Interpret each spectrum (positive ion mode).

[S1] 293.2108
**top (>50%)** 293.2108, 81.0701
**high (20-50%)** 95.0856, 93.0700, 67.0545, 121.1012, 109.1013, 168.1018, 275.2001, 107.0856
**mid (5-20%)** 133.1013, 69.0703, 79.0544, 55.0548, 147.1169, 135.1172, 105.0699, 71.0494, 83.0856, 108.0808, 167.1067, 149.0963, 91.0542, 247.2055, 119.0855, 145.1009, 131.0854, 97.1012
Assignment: Ion formula C18H29O3+; adduct and structure open. Likely class: Fatty Acyls. Estimated probability 1.00. Retention 257 s.
Peak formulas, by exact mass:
  55.0548 C4H7+
  67.0545 C5H7+
  69.0703 C5H9+
  71.0494 C4H7O+
  79.0544 C6H7+
  81.0701 C6H9+
  83.0856 C6H11+
  91.0542 C7H7+
  93.0700 C7H9+
  95.0856 C7H11+
  97.1012 C7H13+
  105.0699 C8H9+
  107.0856 C8H11+
  109.1013 C8H13+
  119.0855 C9H11+
  121.1012 C9H13+
  131.0854 C10H11+
  133.1013 C10H13+
  135.1172 C10H15+
  145.1009 C11H13+
  147.1169 C11H15+
  149.0963 C10H13O+
  167.1067 C10H15O2+
  247.2055 C17H27O+
  275.2001 C18H27O2+
  293.2108 precursor

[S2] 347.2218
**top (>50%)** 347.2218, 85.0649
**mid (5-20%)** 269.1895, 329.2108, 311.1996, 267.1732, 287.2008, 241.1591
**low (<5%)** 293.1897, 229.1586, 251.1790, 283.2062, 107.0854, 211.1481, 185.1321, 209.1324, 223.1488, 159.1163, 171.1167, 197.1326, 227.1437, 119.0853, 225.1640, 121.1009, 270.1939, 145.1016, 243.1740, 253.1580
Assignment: Ion formula C21H31O4+; adduct and structure open. Estimated probability 1.00. Retention 262 s.
Peak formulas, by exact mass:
  85.0649 C5H9O+
  107.0854 C8H11+
  119.0853 C9H11+
  121.1009 C9H13+
  145.1016 C11H13+
  159.1163 C12H15+
  171.1167 C13H15+
  185.1321 C14H17+
  197.1326 C15H17+
  211.1481 C16H19+
  225.1640 C17H21+
  227.1437 C16H19O+
  229.1586 C16H21O+
  241.1591 C17H21O+
  243.1740 C17H23O+
  251.1790 C19H23+
  253.1580 C18H21O+
  269.1895 C19H25O+
  283.2062 C20H27O+
  287.2008 C19H27O2+
  293.1897 C21H25O+
  311.1996 C21H27O2+
  329.2108 C21H29O3+
  347.2218 precursor

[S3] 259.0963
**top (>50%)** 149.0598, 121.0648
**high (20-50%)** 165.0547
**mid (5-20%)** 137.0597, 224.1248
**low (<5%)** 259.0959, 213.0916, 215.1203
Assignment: Ion formula C15H15O4+; adduct and structure open. Estimated probability 1.00. Retention 266 s.
Peak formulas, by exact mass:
  121.0648 C8H9O+
  137.0597 C8H9O2+
  149.0598 C9H9O2+
  165.0547 C9H9O3+
  259.0959 precursor

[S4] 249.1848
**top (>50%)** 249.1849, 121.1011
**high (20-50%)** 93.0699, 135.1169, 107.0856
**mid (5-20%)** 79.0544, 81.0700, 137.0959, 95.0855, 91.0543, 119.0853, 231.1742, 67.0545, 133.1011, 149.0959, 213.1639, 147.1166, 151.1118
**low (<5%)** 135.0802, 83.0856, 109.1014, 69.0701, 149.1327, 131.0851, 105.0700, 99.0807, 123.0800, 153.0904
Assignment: Ion formula C16H25O2+; adduct and structure open. Estimated probability 1.00. Retention 267 s.
Peak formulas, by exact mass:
  67.0545 C5H7+
  79.0544 C6H7+
  81.0700 C6H9+
  83.0856 C6H11+
  91.0543 C7H7+
  93.0699 C7H9+
  95.0855 C7H11+
  107.0856 C8H11+
  119.0853 C9H11+
  121.1011 C9H13+
  133.1011 C10H13+
  135.0802 C9H11O+
  135.1169 C10H15+
  137.0959 C9H13O+
  147.1166 C11H15+
  149.0959 C10H13O+
  151.1118 C10H15O+
  213.1639 C16H21+
  231.1742 C16H23O+
  249.1849 precursor

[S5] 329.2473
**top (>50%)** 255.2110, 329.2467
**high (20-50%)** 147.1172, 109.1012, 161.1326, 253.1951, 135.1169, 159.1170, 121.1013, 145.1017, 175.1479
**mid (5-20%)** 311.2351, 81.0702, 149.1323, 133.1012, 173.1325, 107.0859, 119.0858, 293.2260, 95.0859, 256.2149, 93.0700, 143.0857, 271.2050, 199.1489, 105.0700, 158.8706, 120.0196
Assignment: Ion formula C22H33O2+; adduct and structure open. Likely class: Steroids and steroid derivatives. Estimated probability 1.00. Retention 269 s.
Peak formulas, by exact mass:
  81.0702 C6H9+
  93.0700 C7H9+
  95.0859 C7H11+
  105.0700 C8H9+
  107.0859 C8H11+
  109.1012 C8H13+
  119.0858 C9H11+
  121.1013 C9H13+
  133.1012 C10H13+
  135.1169 C10H15+
  143.0857 C11H11+
  145.1017 C11H13+
  147.1172 C11H15+
  149.1323 C11H17+
  159.1170 C12H15+
  161.1326 C12H17+
  173.1325 C13H17+
  175.1479 C13H19+
  199.1489 C15H19+
  253.1951 C19H25+
  255.2110 C19H27+
  271.2050 C19H27O+
  293.2260 C22H29+
  329.2467 precursor

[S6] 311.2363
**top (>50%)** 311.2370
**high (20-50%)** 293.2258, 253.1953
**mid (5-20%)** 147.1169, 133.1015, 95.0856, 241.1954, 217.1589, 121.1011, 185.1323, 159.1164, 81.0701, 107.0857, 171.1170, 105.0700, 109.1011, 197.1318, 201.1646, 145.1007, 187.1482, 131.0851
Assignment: Ion formula C22H31O+; adduct and structure open. Estimated probability 0.99. Co-elutes with S5, which gives this ion as a fragment: possibly formed in the source. Retention 270 s.
Peak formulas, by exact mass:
  81.0701 C6H9+
  95.0856 C7H11+
  105.0700 C8H9+
  107.0857 C8H11+
  109.1011 C8H13+
  121.1011 C9H13+
  131.0851 C10H11+
  133.1015 C10H13+
  145.1007 C11H13+
  147.1169 C11H15+
  159.1164 C12H15+
  171.1170 C13H15+
  185.1323 C14H17+
  187.1482 C14H19+
  197.1318 C15H17+
  201.1646 C15H21+
  217.1589 C15H21O+
  241.1954 C18H25+
  253.1953 C19H25+
  293.2258 C22H29+
  311.2370 precursor

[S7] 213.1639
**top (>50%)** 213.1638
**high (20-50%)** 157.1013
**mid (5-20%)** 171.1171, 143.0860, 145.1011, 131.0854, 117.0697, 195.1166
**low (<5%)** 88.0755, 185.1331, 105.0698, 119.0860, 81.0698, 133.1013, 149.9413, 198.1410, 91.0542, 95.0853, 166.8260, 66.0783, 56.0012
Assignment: Ion formula C16H21+; adduct and structure open. Estimated probability 1.00. Retention 271 s.
Peak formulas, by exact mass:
  81.0698 C6H9+
  91.0542 C7H7+
  95.0853 C7H11+
  105.0698 C8H9+
  117.0697 C9H9+
  119.0860 C9H11+
  131.0854 C10H11+
  133.1013 C10H13+
  143.0860 C11H11+
  145.1011 C11H13+
  157.1013 C12H13+
  171.1171 C13H15+
  185.1331 C14H17+
  213.1638 precursor

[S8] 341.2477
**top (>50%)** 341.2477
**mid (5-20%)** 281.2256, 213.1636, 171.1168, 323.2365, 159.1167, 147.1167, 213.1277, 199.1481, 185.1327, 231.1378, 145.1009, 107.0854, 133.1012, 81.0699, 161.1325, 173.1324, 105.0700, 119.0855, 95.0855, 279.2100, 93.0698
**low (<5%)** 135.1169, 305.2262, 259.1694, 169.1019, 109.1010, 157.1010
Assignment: Ion C23H33O2+, likely [M+H-2H2O]+ of C23H36O4; structure open. Estimated probability 0.85. Retention 274 s.
Ranked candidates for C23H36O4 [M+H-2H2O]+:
  8% CC(CC(=O)O)C1CCC2C3C=CC4CC(O)CCC4(C)C3CC(O)C12C
  3% CC(CC(=O)O)C1C=CC2C3C(O)CC4CC(O)CCC4(C)C3CCC12C (in silico)
  89% not listed
Peak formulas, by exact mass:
  81.0699 C6H9+
  93.0698 C7H9+
  95.0855 C7H11+
  105.0700 C8H9+
  107.0854 C8H11+
  109.1010 C8H13+
  119.0855 C9H11+
  133.1012 C10H13+
  135.1169 C10H15+
  145.1009 C11H13+
  147.1167 C11H15+
  157.1010 C12H13+
  159.1167 C12H15+
  161.1325 C12H17+
  169.1019 C13H13+
  171.1168 C13H15+
  173.1324 C13H17+
  185.1327 C14H17+
  199.1481 C15H19+
  213.1277 C15H17O+
  213.1636 C16H21+
  231.1378 C15H19O2+
  259.1694 C17H23O2+
  279.2100 C21H27+
  281.2256 C21H29+
  305.2262 C23H29+
  323.2365 C23H31O+
  341.2477 precursor

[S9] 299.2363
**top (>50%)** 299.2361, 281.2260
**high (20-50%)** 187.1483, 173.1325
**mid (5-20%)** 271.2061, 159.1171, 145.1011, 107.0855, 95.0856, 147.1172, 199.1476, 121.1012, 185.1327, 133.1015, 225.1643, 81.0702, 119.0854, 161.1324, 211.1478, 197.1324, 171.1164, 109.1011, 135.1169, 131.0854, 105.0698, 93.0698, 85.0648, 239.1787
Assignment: Ion formula C21H31O+; adduct and structure open. Estimated probability 1.00. Retention 276 s.
Peak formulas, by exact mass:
  81.0702 C6H9+
  85.0648 C5H9O+
  93.0698 C7H9+
  95.0856 C7H11+
  105.0698 C8H9+
  107.0855 C8H11+
  109.1011 C8H13+
  119.0854 C9H11+
  121.1012 C9H13+
  131.0854 C10H11+
  133.1015 C10H13+
  135.1169 C10H15+
  145.1011 C11H13+
  147.1172 C11H15+
  159.1171 C12H15+
  161.1324 C12H17+
  171.1164 C13H15+
  173.1325 C13H17+
  185.1327 C14H17+
  187.1483 C14H19+
  197.1324 C15H17+
  199.1476 C15H19+
  211.1478 C16H19+
  225.1643 C17H21+
  239.1787 C18H23+
  271.2061 C19H27O+
  281.2260 C21H29+
  299.2361 precursor

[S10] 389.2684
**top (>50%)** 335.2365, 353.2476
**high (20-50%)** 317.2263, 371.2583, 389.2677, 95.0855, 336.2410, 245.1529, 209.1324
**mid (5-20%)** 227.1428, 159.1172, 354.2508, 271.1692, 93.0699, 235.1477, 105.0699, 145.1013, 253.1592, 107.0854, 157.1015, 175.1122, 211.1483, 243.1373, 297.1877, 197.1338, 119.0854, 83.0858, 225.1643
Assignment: Ion formula C24H37O4+; adduct and structure open. Estimated probability 1.00. Retention 276 s.
Peak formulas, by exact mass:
  83.0858 C6H11+
  93.0699 C7H9+
  95.0855 C7H11+
  105.0699 C8H9+
  107.0854 C8H11+
  119.0854 C9H11+
  145.1013 C11H13+
  157.1015 C12H13+
  159.1172 C12H15+
  175.1122 C12H15O+
  209.1324 C16H17+
  211.1483 C16H19+
  225.1643 C17H21+
  227.1428 C16H19O+
  243.1373 C16H19O2+
  245.1529 C16H21O2+
  271.1692 C18H23O2+
  317.2263 C24H29+
  335.2365 C24H31O+
  353.2476 C24H33O2+
  371.2583 C24H35O3+
  389.2677 precursor

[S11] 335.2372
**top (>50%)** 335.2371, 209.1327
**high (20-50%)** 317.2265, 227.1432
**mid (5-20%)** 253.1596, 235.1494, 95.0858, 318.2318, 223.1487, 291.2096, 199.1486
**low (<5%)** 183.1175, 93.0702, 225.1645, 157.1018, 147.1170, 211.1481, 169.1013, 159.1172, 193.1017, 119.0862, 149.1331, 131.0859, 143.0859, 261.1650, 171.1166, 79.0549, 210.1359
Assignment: Tentative composition C24H31O+. Possibly formed in the source. Estimated probability 0.85. Retention 277 s.
Peak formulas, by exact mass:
  79.0549 C6H7+
  93.0702 C7H9+
  95.0858 C7H11+
  119.0862 C9H11+
  131.0859 C10H11+
  143.0859 C11H11+
  147.1170 C11H15+
  149.1331 C11H17+
  157.1018 C12H13+
  159.1172 C12H15+
  169.1013 C13H13+
  171.1166 C13H15+
  183.1175 C14H15+
  193.1017 C15H13+
  199.1486 C15H19+
  209.1327 C16H17+
  211.1481 C16H19+
  223.1487 C17H19+
  225.1645 C17H21+
  227.1432 C16H19O+
  253.1596 C18H21O+
  317.2265 C24H29+
  335.2371 precursor

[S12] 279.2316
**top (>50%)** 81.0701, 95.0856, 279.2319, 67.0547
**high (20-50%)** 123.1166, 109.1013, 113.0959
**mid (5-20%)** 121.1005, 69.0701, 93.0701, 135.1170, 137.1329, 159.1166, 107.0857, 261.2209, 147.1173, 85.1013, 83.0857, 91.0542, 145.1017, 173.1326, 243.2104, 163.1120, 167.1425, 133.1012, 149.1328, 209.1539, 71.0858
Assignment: Ion formula C18H31O2+; adduct and structure open. Estimated probability 1.00. Retention 279 s.
Peak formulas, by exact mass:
  67.0547 C5H7+
  69.0701 C5H9+
  71.0858 C5H11+
  81.0701 C6H9+
  83.0857 C6H11+
  85.1013 C6H13+
  91.0542 C7H7+
  93.0701 C7H9+
  95.0856 C7H11+
  107.0857 C8H11+
  109.1013 C8H13+
  113.0959 C7H13O+
  121.1005 C9H13+
  123.1166 C9H15+
  133.1012 C10H13+
  135.1170 C10H15+
  137.1329 C10H17+
  145.1017 C11H13+
  147.1173 C11H15+
  149.1328 C11H17+
  163.1120 C11H15O+
  167.1425 C11H19O+
  209.1539 C13H21O2+
  243.2104 C18H27+
  261.2209 C18H29O+
  279.2319 precursor

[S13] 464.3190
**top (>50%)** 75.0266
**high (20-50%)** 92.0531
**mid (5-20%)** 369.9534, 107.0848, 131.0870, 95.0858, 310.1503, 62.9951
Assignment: Ion formula C27H46NO3S+; adduct and structure open. Another ion of the same compound would help confirm this. Estimated probability 0.91. Retention 287 s.
Peak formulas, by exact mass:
  75.0266 C3H7S+
  92.0531 C3H10NS+
  95.0858 C7H11+
  107.0848 C8H11+

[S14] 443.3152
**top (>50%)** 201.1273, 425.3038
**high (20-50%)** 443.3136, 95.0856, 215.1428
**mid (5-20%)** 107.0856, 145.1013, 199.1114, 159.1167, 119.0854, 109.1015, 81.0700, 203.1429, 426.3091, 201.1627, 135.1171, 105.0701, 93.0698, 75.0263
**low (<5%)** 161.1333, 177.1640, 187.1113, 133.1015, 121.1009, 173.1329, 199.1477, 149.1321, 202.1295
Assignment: Ion formula C28H43O4+; adduct and structure open. Estimated probability 0.99. Retention 289 s.
Peak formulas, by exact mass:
  81.0700 C6H9+
  93.0698 C7H9+
  95.0856 C7H11+
  105.0701 C8H9+
  107.0856 C8H11+
  109.1015 C8H13+
  119.0854 C9H11+
  121.1009 C9H13+
  133.1015 C10H13+
  135.1171 C10H15+
  145.1013 C11H13+
  159.1167 C12H15+
  161.1333 C12H17+
  177.1640 C13H21+
  187.1113 C13H15O+
  199.1114 C14H15O+
  201.1273 C14H17O+
  203.1429 C14H19O+
  215.1428 C15H19O+
  425.3038 C28H41O3+
  443.3136 precursor

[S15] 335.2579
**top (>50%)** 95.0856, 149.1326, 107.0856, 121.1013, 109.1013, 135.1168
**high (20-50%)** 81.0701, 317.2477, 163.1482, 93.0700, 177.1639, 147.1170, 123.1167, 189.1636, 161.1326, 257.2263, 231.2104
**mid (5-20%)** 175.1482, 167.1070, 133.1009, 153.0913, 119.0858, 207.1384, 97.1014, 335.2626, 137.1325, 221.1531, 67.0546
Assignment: Ion formula C21H35O3+; adduct and structure open. Estimated probability 1.00. Retention 292 s.
Peak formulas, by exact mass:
  67.0546 C5H7+
  81.0701 C6H9+
  93.0700 C7H9+
  95.0856 C7H11+
  97.1014 C7H13+
  107.0856 C8H11+
  109.1013 C8H13+
  119.0858 C9H11+
  121.1013 C9H13+
  123.1167 C9H15+
  133.1009 C10H13+
  135.1168 C10H15+
  137.1325 C10H17+
  147.1170 C11H15+
  149.1326 C11H17+
  153.0913 C9H13O2+
  161.1326 C12H17+
  163.1482 C12H19+
  167.1070 C10H15O2+
  175.1482 C13H19+
  177.1639 C13H21+
  189.1636 C14H21+
  207.1384 C13H19O2+
  221.1531 C14H21O2+
  231.2104 C17H27+
  257.2263 C19H29+
  317.2477 C21H33O2+

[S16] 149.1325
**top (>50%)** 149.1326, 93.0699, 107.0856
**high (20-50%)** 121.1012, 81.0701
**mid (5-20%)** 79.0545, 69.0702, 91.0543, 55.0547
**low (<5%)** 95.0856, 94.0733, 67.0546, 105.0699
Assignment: Ion formula C11H17+; adduct and structure open. Estimated probability 1.00. Retention 293 s.
Peak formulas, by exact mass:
  55.0547 C4H7+
  67.0546 C5H7+
  69.0702 C5H9+
  79.0545 C6H7+
  81.0701 C6H9+
  91.0543 C7H7+
  93.0699 C7H9+
  95.0856 C7H11+
  107.0856 C8H11+
  121.1012 C9H13+
  149.1326 precursor

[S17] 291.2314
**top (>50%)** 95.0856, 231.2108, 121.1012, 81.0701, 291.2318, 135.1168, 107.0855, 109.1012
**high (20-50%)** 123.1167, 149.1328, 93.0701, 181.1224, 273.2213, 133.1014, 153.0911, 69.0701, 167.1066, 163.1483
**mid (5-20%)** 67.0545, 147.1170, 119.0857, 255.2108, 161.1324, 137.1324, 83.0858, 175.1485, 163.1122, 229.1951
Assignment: Ion formula C19H31O2+; adduct and structure open. Estimated probability 0.99. Retention 294 s.
Ranked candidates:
  24% CC12CCC3C(CCC4CCCCC43C)C1CC(=O)OC2 as [M+H]+
  3% CC1(O)CCC2C(CCC3CCCCC32C)C1CCC(=O)O as [M+H-H2O]+
  73% not listed
Peak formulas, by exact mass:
  67.0545 C5H7+
  69.0701 C5H9+
  81.0701 C6H9+
  83.0858 C6H11+
  93.0701 C7H9+
  95.0856 C7H11+
  107.0855 C8H11+
  109.1012 C8H13+
  119.0857 C9H11+
  121.1012 C9H13+
  123.1167 C9H15+
  133.1014 C10H13+
  135.1168 C10H15+
  137.1324 C10H17+
  147.1170 C11H15+
  149.1328 C11H17+
  153.0911 C9H13O2+
  161.1324 C12H17+
  163.1122 C11H15O+
  163.1483 C12H19+
  167.1066 C10H15O2+
  175.1485 C13H19+
  181.1224 C11H17O2+
  229.1951 C17H25+
  231.2108 C17H27+
  255.2108 C19H27+
  273.2213 C19H29O+
  291.2318 precursor

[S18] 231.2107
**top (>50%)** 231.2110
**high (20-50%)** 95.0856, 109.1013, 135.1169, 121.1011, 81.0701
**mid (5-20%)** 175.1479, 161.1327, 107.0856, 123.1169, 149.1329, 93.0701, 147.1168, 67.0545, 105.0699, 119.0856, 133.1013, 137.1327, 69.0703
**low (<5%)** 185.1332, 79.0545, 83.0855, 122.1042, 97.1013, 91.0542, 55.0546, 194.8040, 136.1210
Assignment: Ion formula C17H27+; adduct and structure open. Estimated probability 1.00. Retention 294 s.
Peak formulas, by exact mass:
  55.0546 C4H7+
  67.0545 C5H7+
  69.0703 C5H9+
  79.0545 C6H7+
  81.0701 C6H9+
  83.0855 C6H11+
  91.0542 C7H7+
  93.0701 C7H9+
  95.0856 C7H11+
  97.1013 C7H13+
  105.0699 C8H9+
  107.0856 C8H11+
  109.1013 C8H13+
  119.0856 C9H11+
  121.1011 C9H13+
  123.1169 C9H15+
  133.1013 C10H13+
  135.1169 C10H15+
  137.1327 C10H17+
  147.1168 C11H15+
  149.1329 C11H17+
  161.1327 C12H17+
  175.1479 C13H19+
  231.2110 precursor

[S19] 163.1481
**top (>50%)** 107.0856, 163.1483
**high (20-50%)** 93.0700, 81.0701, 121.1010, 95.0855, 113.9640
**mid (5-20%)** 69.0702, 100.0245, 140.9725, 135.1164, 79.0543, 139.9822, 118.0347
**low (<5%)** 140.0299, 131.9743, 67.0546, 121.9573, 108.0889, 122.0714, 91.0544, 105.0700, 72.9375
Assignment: Ion formula C12H19+; adduct and structure open. Estimated probability 0.99. Retention 294 s.
Peak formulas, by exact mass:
  67.0546 C5H7+
  69.0702 C5H9+
  79.0543 C6H7+
  81.0701 C6H9+
  93.0700 C7H9+
  95.0855 C7H11+
  107.0856 C8H11+
  121.1010 C9H13+
  135.1164 C10H15+
  163.1483 precursor

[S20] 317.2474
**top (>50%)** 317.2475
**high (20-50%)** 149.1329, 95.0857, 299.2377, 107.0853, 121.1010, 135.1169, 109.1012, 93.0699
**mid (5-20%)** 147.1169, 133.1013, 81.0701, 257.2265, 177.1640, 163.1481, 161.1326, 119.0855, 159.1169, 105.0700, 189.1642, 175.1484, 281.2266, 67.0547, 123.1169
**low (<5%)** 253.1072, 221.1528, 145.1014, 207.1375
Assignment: Ion formula C21H33O2+; adduct and structure open. Estimated probability 1.00. Retention 297 s.
Peak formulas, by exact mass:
  67.0547 C5H7+
  81.0701 C6H9+
  93.0699 C7H9+
  95.0857 C7H11+
  105.0700 C8H9+
  107.0853 C8H11+
  109.1012 C8H13+
  119.0855 C9H11+
  121.1010 C9H13+
  123.1169 C9H15+
  133.1013 C10H13+
  135.1169 C10H15+
  145.1014 C11H13+
  147.1169 C11H15+
  149.1329 C11H17+
  159.1169 C12H15+
  161.1326 C12H17+
  163.1481 C12H19+
  175.1484 C13H19+
  177.1640 C13H21+
  189.1642 C14H21+
  207.1375 C13H19O2+
  221.1528 C14H21O2+
  257.2265 C19H29+
  281.2266 C21H29+
  299.2377 C21H31O+
  317.2475 precursor

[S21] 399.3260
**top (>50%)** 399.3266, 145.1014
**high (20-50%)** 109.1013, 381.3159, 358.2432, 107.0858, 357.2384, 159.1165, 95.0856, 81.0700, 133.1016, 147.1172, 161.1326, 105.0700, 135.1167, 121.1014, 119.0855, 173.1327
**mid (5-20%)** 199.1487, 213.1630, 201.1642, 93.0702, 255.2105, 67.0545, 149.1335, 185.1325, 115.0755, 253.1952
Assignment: Ion formula C27H43O2+; adduct and structure open. Estimated probability 1.00. Retention 302 s.
Peak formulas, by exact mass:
  67.0545 C5H7+
  81.0700 C6H9+
  93.0702 C7H9+
  95.0856 C7H11+
  105.0700 C8H9+
  107.0858 C8H11+
  109.1013 C8H13+
  115.0755 C6H11O2+
  119.0855 C9H11+
  121.1014 C9H13+
  133.1016 C10H13+
  135.1167 C10H15+
  145.1014 C11H13+
  147.1172 C11H15+
  149.1335 C11H17+
  159.1165 C12H15+
  161.1326 C12H17+
  173.1327 C13H17+
  185.1325 C14H17+
  199.1487 C15H19+
  201.1642 C15H21+
  213.1630 C16H21+
  253.1952 C19H25+
  255.2105 C19H27+
  381.3159 C27H41O+
  399.3266 precursor

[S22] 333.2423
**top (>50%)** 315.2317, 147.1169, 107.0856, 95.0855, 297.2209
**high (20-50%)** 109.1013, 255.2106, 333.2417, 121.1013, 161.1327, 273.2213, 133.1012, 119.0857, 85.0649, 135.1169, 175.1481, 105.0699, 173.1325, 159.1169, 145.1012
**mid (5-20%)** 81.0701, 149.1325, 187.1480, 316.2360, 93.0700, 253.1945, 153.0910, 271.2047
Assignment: Ion formula C21H33O3+; adduct and structure open. Estimated probability 1.00. Retention 303 s.
Peak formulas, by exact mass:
  81.0701 C6H9+
  85.0649 C5H9O+
  93.0700 C7H9+
  95.0855 C7H11+
  105.0699 C8H9+
  107.0856 C8H11+
  109.1013 C8H13+
  119.0857 C9H11+
  121.1013 C9H13+
  133.1012 C10H13+
  135.1169 C10H15+
  145.1012 C11H13+
  147.1169 C11H15+
  149.1325 C11H17+
  153.0910 C9H13O2+
  159.1169 C12H15+
  161.1327 C12H17+
  173.1325 C13H17+
  175.1481 C13H19+
  187.1480 C14H19+
  253.1945 C19H25+
  255.2106 C19H27+
  271.2047 C19H27O+
  273.2213 C19H29O+
  297.2209 C21H29O+
  315.2317 C21H31O2+
  333.2417 precursor

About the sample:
Organism or sample type: Rattus
Mass spectrometer: Q Exactive
Preparation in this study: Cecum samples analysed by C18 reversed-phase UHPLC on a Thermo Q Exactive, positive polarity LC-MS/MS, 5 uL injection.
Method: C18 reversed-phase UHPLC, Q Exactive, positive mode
Material: cecum
Project: SEED - Rat Cecum
Keywords: SEED, CMI, rat, cecum
Repository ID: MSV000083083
